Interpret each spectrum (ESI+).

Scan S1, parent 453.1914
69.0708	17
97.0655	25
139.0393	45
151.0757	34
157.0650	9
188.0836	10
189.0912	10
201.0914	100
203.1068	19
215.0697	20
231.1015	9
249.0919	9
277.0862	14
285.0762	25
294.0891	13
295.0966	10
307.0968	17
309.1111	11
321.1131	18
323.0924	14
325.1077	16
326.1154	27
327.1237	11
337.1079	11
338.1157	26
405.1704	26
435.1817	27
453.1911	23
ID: Ion formula probably C26H29O7+. Collision energy 27.5.
Peaks:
  69.0708 = C5H9+
  97.0655 = C6H9O+
  139.0393 = C7H7O3+
  151.0757 = C9H11O2+
  157.0650 = C11H9O+
  188.0836 = C12H12O2+•
  189.0912 = C12H13O2+
  201.0914 = C13H13O2+
  203.1068 = C13H15O2+
  231.1015 = C14H15O3+
  249.0919 = C17H13O2+
  277.0862 = C18H13O3+
  285.0762 = C16H13O5+
  294.0891 = C18H14O4+•
  295.0966 = C18H15O4+
  307.0968 = C19H15O4+
  321.1131 = C20H17O4+
  323.0924 = C19H15O5+
  325.1077 = C19H17O5+
  326.1154 = C19H18O5+•
  327.1237 = C19H19O5+
  337.1079 = C20H17O5+
  338.1157 = C20H18O5+•
  405.1704 = C25H25O5+
  435.1817 = C26H27O6+
  453.1911 = precursor

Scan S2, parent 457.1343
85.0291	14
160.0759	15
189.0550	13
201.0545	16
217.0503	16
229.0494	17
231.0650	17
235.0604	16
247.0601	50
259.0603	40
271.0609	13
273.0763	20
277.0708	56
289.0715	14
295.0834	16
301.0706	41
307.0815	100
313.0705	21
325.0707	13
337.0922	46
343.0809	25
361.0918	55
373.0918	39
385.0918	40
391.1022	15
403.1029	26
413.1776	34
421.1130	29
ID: Ion C20H25O12+; neutral C20H24O12, RDBE 9; structure open. Collision energy 27.5.
Peaks:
  85.0291 = C4H5O2+
  189.0550 = C11H9O3+
  201.0545 = C12H9O3+
  217.0503 = C12H9O4+
  229.0494 = C13H9O4+
  231.0650 = C13H11O4+
  235.0604 = C12H11O5+
  247.0601 = C13H11O5+
  259.0603 = C14H11O5+
  273.0763 = C15H13O5+
  277.0708 = C14H13O6+
  289.0715 = C15H13O6+
  307.0815 = C15H15O7+
  313.0705 = C17H13O6+
  325.0707 = C18H13O6+
  337.0922 = C16H17O8+
  343.0809 = C18H15O7+
  361.0918 = C18H17O8+
  373.0918 = C19H17O8+
  385.0918 = C20H17O8+
  391.1022 = C19H19O9+
  403.1029 = C20H19O9+
  421.1130 = C20H21O10+

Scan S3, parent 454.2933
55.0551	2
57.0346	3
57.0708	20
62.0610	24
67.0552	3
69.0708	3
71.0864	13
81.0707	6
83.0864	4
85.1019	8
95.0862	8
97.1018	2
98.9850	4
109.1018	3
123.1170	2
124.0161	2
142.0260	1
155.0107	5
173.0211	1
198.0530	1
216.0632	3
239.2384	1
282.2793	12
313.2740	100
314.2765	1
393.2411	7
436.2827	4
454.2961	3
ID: Lipid: LPE 16:0 (C21H44NO7P, [M+H]+). Collision energy 27.5.
Peaks:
  57.0708 = C4H9+
  62.0610 = C2H8NO+
  71.0864 = C5H11+
  81.0707 = C6H9+
  83.0864 = C6H11+
  85.1019 = C6H13+
  95.0862 = C7H11+
  98.9850 = H4O4P+
  155.0107 = C3H8O5P+
  282.2793 = C18H36NO+
  313.2740 = C19H37O3+
  393.2411 = C19H38O6P+
  436.2827 = C21H43NO6P+
  454.2961 = precursor

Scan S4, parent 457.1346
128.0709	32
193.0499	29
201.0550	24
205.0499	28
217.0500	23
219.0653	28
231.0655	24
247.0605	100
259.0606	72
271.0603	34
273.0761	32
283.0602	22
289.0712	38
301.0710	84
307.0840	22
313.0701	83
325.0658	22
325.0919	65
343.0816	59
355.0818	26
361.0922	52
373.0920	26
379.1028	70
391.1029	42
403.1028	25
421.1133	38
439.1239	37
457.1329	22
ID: The ion is C20H25O12+. Collision energy 27.5.
Peaks:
  193.0499 = C10H9O4+
  201.0550 = C12H9O3+
  205.0499 = C11H9O4+
  217.0500 = C12H9O4+
  219.0653 = C12H11O4+
  231.0655 = C13H11O4+
  247.0605 = C13H11O5+
  259.0606 = C14H11O5+
  273.0761 = C15H13O5+
  289.0712 = C15H13O6+
  325.0919 = C15H17O8+
  343.0816 = C18H15O7+
  355.0818 = C19H15O7+
  361.0922 = C18H17O8+
  373.0920 = C19H17O8+
  379.1028 = C18H19O9+
  391.1029 = C19H19O9+
  403.1028 = C20H19O9+
  421.1133 = C20H21O10+
  439.1239 = C20H23O11+
  457.1329 = precursor

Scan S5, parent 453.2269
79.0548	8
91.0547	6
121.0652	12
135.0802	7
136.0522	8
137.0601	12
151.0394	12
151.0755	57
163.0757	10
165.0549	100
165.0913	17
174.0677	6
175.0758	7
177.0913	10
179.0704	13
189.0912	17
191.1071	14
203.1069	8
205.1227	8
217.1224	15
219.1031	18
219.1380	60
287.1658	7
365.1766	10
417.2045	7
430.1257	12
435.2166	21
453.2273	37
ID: Ion formula probably C27H33O6+. Collision energy 27.5.
Peaks:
  79.0548 = C6H7+
  91.0547 = C7H7+
  121.0652 = C8H9O+
  135.0802 = C9H11O+
  137.0601 = C8H9O2+
  151.0394 = C8H7O3+
  151.0755 = C9H11O2+
  163.0757 = C10H11O2+
  165.0549 = C9H9O3+
  165.0913 = C10H13O2+
  175.0758 = C11H11O2+
  177.0913 = C11H13O2+
  179.0704 = C10H11O3+
  189.0912 = C12H13O2+
  191.1071 = C12H15O2+
  203.1069 = C13H15O2+
  205.1227 = C13H17O2+
  217.1224 = C14H17O2+
  219.1031 = C13H15O3+
  219.1380 = C14H19O2+
  287.1658 = C18H23O3+
  365.1766 = C23H25O4+
  435.2166 = C27H31O5+
  453.2273 = precursor

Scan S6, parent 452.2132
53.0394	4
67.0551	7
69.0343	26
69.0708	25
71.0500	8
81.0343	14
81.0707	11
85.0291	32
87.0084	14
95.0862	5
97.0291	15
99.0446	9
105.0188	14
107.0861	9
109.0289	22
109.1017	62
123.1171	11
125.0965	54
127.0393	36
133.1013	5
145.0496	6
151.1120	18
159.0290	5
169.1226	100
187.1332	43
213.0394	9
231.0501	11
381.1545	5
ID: Ion C19H34NO11+, likely [M+NH4]+ of C19H30O11; structure open. Collision energy 27.5.
Peaks:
  53.0394 = C4H5+
  67.0551 = C5H7+
  69.0343 = C4H5O+
  69.0708 = C5H9+
  71.0500 = C4H7O+
  81.0343 = C5H5O+
  81.0707 = C6H9+
  85.0291 = C4H5O2+
  87.0084 = C3H3O3+
  95.0862 = C7H11+
  97.0291 = C5H5O2+
  99.0446 = C5H7O2+
  105.0188 = C3H5O4+
  107.0861 = C8H11+
  109.0289 = C6H5O2+
  109.1017 = C8H13+
  123.1171 = C9H15+
  125.0965 = C8H13O+
  127.0393 = C6H7O3+
  133.1013 = C10H13+
  145.0496 = C6H9O4+
  151.1120 = C10H15O+
  159.0290 = C6H7O5+
  169.1226 = C10H17O2+
  187.1332 = C10H19O3+
  213.0394 = C9H9O6+
  231.0501 = C9H11O7+
  381.1545 = C19H25O8+

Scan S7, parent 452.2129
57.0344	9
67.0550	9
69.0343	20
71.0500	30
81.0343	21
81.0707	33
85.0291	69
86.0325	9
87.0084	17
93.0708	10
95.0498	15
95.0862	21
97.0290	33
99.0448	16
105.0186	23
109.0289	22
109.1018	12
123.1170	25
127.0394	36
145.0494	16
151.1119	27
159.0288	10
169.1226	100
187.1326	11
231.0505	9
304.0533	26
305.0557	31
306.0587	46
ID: Ion C19H34NO11+, likely [M+NH4]+ of C19H30O11; structure open. Collision energy 27.5.
Peaks:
  57.0344 = C3H5O+
  67.0550 = C5H7+
  69.0343 = C4H5O+
  71.0500 = C4H7O+
  81.0343 = C5H5O+
  81.0707 = C6H9+
  85.0291 = C4H5O2+
  87.0084 = C3H3O3+
  93.0708 = C7H9+
  95.0498 = C6H7O+
  95.0862 = C7H11+
  97.0290 = C5H5O2+
  99.0448 = C5H7O2+
  105.0186 = C3H5O4+
  109.0289 = C6H5O2+
  109.1018 = C8H13+
  123.1170 = C9H15+
  127.0394 = C6H7O3+
  145.0494 = C6H9O4+
  151.1119 = C10H15O+
  159.0288 = C6H7O5+
  169.1226 = C10H17O2+
  187.1326 = C10H19O3+
  231.0505 = C9H11O7+
  306.0587 = C11H14O10+•

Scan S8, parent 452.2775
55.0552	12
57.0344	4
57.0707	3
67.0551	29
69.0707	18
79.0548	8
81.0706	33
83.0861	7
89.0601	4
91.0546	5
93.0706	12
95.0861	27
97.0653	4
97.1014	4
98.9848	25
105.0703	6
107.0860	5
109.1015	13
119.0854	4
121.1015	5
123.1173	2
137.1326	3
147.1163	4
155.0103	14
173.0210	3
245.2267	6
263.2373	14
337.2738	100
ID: The ion is C21H43NO7P+. Class: Glycerophospholipids. Collision energy 27.5.
Peaks:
  55.0552 = C4H7+
  57.0344 = C3H5O+
  67.0551 = C5H7+
  69.0707 = C5H9+
  79.0548 = C6H7+
  81.0706 = C6H9+
  83.0861 = C6H11+
  89.0601 = C4H9O2+
  91.0546 = C7H7+
  93.0706 = C7H9+
  95.0861 = C7H11+
  98.9848 = H4O4P+
  105.0703 = C8H9+
  107.0860 = C8H11+
  109.1015 = C8H13+
  121.1015 = C9H13+
  155.0103 = C3H8O5P+
  245.2267 = C18H29+
  263.2373 = C18H31O+

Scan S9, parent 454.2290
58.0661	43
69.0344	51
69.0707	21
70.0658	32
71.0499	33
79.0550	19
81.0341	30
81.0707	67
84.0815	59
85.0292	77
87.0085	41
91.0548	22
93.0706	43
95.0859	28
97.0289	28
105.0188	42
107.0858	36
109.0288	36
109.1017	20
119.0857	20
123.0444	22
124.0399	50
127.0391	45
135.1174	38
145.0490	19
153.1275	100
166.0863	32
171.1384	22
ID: The ion is C19H36NO11+. Collision energy 27.5.
Peaks:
  69.0344 = C4H5O+
  69.0707 = C5H9+
  71.0499 = C4H7O+
  79.0550 = C6H7+
  81.0341 = C5H5O+
  81.0707 = C6H9+
  85.0292 = C4H5O2+
  87.0085 = C3H3O3+
  91.0548 = C7H7+
  93.0706 = C7H9+
  95.0859 = C7H11+
  97.0289 = C5H5O2+
  105.0188 = C3H5O4+
  107.0858 = C8H11+
  109.0288 = C6H5O2+
  109.1017 = C8H13+
  119.0857 = C9H11+
  123.0444 = C7H7O2+
  127.0391 = C6H7O3+
  135.1174 = C10H15+
  145.0490 = C6H9O4+
  153.1275 = C10H17O+
  166.0863 = C9H12NO2+
  171.1384 = C10H19O2+

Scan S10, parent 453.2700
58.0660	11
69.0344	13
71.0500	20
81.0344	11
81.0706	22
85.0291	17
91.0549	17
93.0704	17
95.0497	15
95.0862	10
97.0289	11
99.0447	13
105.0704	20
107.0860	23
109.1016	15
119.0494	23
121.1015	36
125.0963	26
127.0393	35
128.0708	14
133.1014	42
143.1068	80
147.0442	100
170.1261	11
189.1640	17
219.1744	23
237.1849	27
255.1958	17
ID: Ion C21H41O10+, likely [M+H]+ of C21H40O10; structure open. Collision energy 27.5.
Peaks:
  69.0344 = C4H5O+
  71.0500 = C4H7O+
  81.0344 = C5H5O+
  81.0706 = C6H9+
  85.0291 = C4H5O2+
  91.0549 = C7H7+
  93.0704 = C7H9+
  95.0497 = C6H7O+
  95.0862 = C7H11+
  97.0289 = C5H5O2+
  99.0447 = C5H7O2+
  105.0704 = C8H9+
  107.0860 = C8H11+
  109.1016 = C8H13+
  119.0494 = C8H7O+
  121.1015 = C9H13+
  125.0963 = C8H13O+
  127.0393 = C6H7O3+
  133.1014 = C10H13+
  143.1068 = C8H15O2+
  147.0442 = C9H7O2+
  189.1640 = C14H21+
  219.1744 = C15H23O+
  237.1849 = C15H25O2+
  255.1958 = C15H27O3+

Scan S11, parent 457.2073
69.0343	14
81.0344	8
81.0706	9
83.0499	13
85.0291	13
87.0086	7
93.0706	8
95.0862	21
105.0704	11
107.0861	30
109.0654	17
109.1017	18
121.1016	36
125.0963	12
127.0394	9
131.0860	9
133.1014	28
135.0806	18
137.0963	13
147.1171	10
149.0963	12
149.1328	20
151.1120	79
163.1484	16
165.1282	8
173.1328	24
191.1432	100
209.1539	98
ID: The ion is C22H33O10+. Collision energy 27.5.
Peaks:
  69.0343 = C4H5O+
  81.0344 = C5H5O+
  81.0706 = C6H9+
  83.0499 = C5H7O+
  85.0291 = C4H5O2+
  87.0086 = C3H3O3+
  93.0706 = C7H9+
  95.0862 = C7H11+
  105.0704 = C8H9+
  107.0861 = C8H11+
  109.0654 = C7H9O+
  109.1017 = C8H13+
  121.1016 = C9H13+
  125.0963 = C8H13O+
  127.0394 = C6H7O3+
  131.0860 = C10H11+
  133.1014 = C10H13+
  135.0806 = C9H11O+
  137.0963 = C9H13O+
  147.1171 = C11H15+
  149.0963 = C10H13O+
  149.1328 = C11H17+
  151.1120 = C10H15O+
  163.1484 = C12H19+
  165.1282 = C11H17O+
  173.1328 = C13H17+
  191.1432 = C13H19O+
  209.1539 = C13H21O2+

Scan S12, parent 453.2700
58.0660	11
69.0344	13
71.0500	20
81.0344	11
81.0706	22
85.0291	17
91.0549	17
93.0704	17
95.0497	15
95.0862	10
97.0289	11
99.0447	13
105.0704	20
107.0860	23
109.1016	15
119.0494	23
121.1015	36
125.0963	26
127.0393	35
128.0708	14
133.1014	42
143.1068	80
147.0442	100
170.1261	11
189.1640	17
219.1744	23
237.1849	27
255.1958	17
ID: Ion C21H41O10+, likely [M+H]+ of C21H40O10; structure open. Collision energy 27.5.
Peaks:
  69.0344 = C4H5O+
  71.0500 = C4H7O+
  81.0344 = C5H5O+
  81.0706 = C6H9+
  85.0291 = C4H5O2+
  91.0549 = C7H7+
  93.0704 = C7H9+
  95.0497 = C6H7O+
  95.0862 = C7H11+
  97.0289 = C5H5O2+
  99.0447 = C5H7O2+
  105.0704 = C8H9+
  107.0860 = C8H11+
  109.1016 = C8H13+
  119.0494 = C8H7O+
  121.1015 = C9H13+
  125.0963 = C8H13O+
  127.0393 = C6H7O3+
  133.1014 = C10H13+
  143.1068 = C8H15O2+
  147.0442 = C9H7O2+
  189.1640 = C14H21+
  219.1744 = C15H23O+
  237.1849 = C15H25O2+
  255.1958 = C15H27O3+

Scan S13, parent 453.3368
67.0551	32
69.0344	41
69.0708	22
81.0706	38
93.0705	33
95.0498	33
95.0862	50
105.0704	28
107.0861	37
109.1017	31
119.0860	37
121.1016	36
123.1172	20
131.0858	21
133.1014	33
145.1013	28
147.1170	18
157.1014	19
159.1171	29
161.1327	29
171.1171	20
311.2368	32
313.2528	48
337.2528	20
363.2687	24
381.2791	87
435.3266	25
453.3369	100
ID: The ion is C30H45O3+. Class: Prenol lipids. Collision energy 27.5.
Peaks:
  67.0551 = C5H7+
  69.0344 = C4H5O+
  69.0708 = C5H9+
  81.0706 = C6H9+
  93.0705 = C7H9+
  95.0498 = C6H7O+
  95.0862 = C7H11+
  105.0704 = C8H9+
  107.0861 = C8H11+
  109.1017 = C8H13+
  119.0860 = C9H11+
  121.1016 = C9H13+
  123.1172 = C9H15+
  131.0858 = C10H11+
  133.1014 = C10H13+
  145.1013 = C11H13+
  147.1170 = C11H15+
  157.1014 = C12H13+
  159.1171 = C12H15+
  161.1327 = C12H17+
  171.1171 = C13H15+
  311.2368 = C22H31O+
  313.2528 = C22H33O+
  337.2528 = C24H33O+
  363.2687 = C26H35O+
  381.2791 = C26H37O2+
  435.3266 = C30H43O2+
  453.3369 = precursor

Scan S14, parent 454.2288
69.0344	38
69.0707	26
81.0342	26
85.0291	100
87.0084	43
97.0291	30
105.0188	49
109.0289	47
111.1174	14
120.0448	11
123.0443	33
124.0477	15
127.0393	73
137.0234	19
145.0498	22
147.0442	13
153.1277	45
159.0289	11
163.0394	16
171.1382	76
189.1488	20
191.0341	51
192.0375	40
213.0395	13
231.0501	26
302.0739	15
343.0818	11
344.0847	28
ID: Ion C19H36NO11+, likely [M+NH4]+ of C19H32O11; structure open. Collision energy 27.5.
Peaks:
  69.0344 = C4H5O+
  69.0707 = C5H9+
  81.0342 = C5H5O+
  85.0291 = C4H5O2+
  87.0084 = C3H3O3+
  97.0291 = C5H5O2+
  105.0188 = C3H5O4+
  109.0289 = C6H5O2+
  111.1174 = C8H15+
  123.0443 = C7H7O2+
  127.0393 = C6H7O3+
  137.0234 = C7H5O3+
  145.0498 = C6H9O4+
  147.0442 = C9H7O2+
  153.1277 = C10H17O+
  159.0289 = C6H7O5+
  163.0394 = C9H7O3+
  171.1382 = C10H19O2+
  189.1488 = C10H21O3+
  191.0341 = C10H7O4+
  213.0395 = C9H9O6+
  231.0501 = C9H11O7+

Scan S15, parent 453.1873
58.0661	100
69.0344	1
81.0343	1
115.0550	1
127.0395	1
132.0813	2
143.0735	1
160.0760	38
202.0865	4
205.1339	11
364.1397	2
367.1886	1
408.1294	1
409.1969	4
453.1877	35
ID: Ion C21H29N2O9+, likely [M+H]+ of C21H28N2O9; structure open. Class: Organooxygen compounds. Collision energy 27.5.
Chance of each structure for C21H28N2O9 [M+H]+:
  CN(C)CCc1c[nH]c2ccc(OC3OC(COC(=O)CC(=O)O)C(O)C(O)C3O)cc12 (in silico): 9%
  CN(C)CCc1c[nH]c2cccc(OC3OC(COC(=O)CC(=O)O)C(O)C(O)C3O)c12 (in silico): 5%
  not listed: 86%
Peaks:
  58.0661 = C3H8N+
  160.0760 = C10H10NO+
  202.0865 = C12H12NO2+
  205.1339 = C12H17N2O+
  409.1969 = C20H29N2O7+
  453.1877 = precursor

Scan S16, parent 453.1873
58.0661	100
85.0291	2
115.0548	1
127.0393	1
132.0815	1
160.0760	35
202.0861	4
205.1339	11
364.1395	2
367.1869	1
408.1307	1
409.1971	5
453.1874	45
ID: Ion C21H29N2O9+, likely [M+H]+ of C21H28N2O9; structure open. Class: Organooxygen compounds. Collision energy 27.5.
Chance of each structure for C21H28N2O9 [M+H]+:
  CN(C)CCc1c[nH]c2ccc(OC3OC(COC(=O)CC(=O)O)C(O)C(O)C3O)cc12 (in silico): 9%
  CN(C)CCc1c[nH]c2cccc(OC3OC(COC(=O)CC(=O)O)C(O)C(O)C3O)c12 (in silico): 5%
  not listed: 86%
Peaks:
  58.0661 = C3H8N+
  160.0760 = C10H10NO+
  205.1339 = C12H17N2O+
  409.1971 = C20H29N2O7+
  453.1874 = precursor

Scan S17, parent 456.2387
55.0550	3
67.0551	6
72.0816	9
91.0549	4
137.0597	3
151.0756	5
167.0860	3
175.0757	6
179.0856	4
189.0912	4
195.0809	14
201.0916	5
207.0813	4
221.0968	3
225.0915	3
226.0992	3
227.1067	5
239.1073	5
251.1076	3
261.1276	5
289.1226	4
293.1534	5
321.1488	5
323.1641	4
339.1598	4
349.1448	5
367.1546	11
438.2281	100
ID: Ion formula probably C26H34NO6+. Collision energy 27.5.
Peaks:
  67.0551 = C5H7+
  72.0816 = C4H10N+
  151.0756 = C9H11O2+
  175.0757 = C11H11O2+
  195.0809 = C14H11O+
  201.0916 = C13H13O2+
  227.1067 = C15H15O2+
  239.1073 = C16H15O2+
  261.1276 = C19H17O+
  293.1534 = C20H21O2+
  321.1488 = C21H21O3+
  323.1641 = C21H23O3+
  339.1598 = C21H23O4+
  367.1546 = C22H23O5+
  438.2281 = C26H32NO5+

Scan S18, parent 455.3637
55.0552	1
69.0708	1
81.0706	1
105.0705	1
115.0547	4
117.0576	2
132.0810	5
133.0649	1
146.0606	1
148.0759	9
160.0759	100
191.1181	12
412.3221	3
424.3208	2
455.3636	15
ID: The ion is C29H47N2O2+. Class: Indoles and derivatives. Collision energy 27.5.
Peaks:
  132.0810 = C9H10N+
  148.0759 = C9H10NO+
  160.0759 = C10H10NO+
  191.1181 = C11H15N2O+
  455.3636 = precursor

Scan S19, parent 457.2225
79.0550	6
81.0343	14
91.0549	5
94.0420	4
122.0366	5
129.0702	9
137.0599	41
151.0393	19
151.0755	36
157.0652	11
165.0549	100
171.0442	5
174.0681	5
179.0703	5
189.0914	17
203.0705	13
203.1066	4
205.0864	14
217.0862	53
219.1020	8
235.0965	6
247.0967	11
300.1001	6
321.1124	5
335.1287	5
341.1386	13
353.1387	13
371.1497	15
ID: The ion is C26H33O7+. Class: Furanoid lignans. Collision energy 27.5.
Peaks:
  79.0550 = C6H7+
  81.0343 = C5H5O+
  91.0549 = C7H7+
  129.0702 = C10H9+
  137.0599 = C8H9O2+
  151.0393 = C8H7O3+
  151.0755 = C9H11O2+
  157.0652 = C11H9O+
  165.0549 = C9H9O3+
  171.0442 = C11H7O2+
  179.0703 = C10H11O3+
  189.0914 = C12H13O2+
  203.0705 = C12H11O3+
  203.1066 = C13H15O2+
  205.0864 = C12H13O3+
  217.0862 = C13H13O3+
  219.1020 = C13H15O3+
  235.0965 = C13H15O4+
  247.0967 = C14H15O4+
  341.1386 = C20H21O5+
  353.1387 = C21H21O5+
  371.1497 = C21H23O6+

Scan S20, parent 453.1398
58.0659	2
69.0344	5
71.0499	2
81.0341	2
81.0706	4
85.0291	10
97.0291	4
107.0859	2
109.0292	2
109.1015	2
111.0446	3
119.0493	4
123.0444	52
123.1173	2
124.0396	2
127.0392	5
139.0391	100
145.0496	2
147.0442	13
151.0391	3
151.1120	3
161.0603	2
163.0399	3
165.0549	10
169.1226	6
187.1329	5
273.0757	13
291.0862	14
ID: Ion C21H25O11+, likely [M+H]+ of C21H24O11; structure open. Class: Flavonoids. Collision energy 27.5.
Chance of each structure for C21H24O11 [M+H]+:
  Catechin 7-O-glucopyranoside, OCC1OC(Oc2cc(O)c3c(c2)OC(c2ccc(O)c(O)c2)C(O)C3)C(O)C(O)C1O: 50%
  Catechin-5-O-glucoside, OCC1OC(Oc2cc(O)cc3c2CC(O)C(c2ccc(O)c(O)c2)O3)C(O)C(O)C1O: 17%
  Catechin 4'-O-glucopyranoside, OCC1OC(Oc2ccc(C3Oc4cc(O)cc(O)c4CC3O)cc2O)C(O)C(O)C1O: 7%
  Catechin 3'-glucoside, OCC1OC(Oc2cc(C3Oc4cc(O)cc(O)c4CC3O)ccc2O)C(O)C(O)C1O: 5%
  not listed: 21%
Peaks:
  69.0344 = C4H5O+
  81.0706 = C6H9+
  85.0291 = C4H5O2+
  123.0444 = C7H7O2+
  127.0392 = C6H7O3+
  139.0391 = C7H7O3+
  147.0442 = C9H7O2+
  165.0549 = C9H9O3+
  169.1226 = C10H17O2+
  187.1329 = C10H19O3+
  273.0757 = C15H13O5+
  291.0862 = C15H15O6+

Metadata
Organism listed for the study: Zanthoxylum armatum
MS platform: Q Exactive
Study: Reference metabolome of Zanthoxylum armatum, several tissues, redundant spectra removed
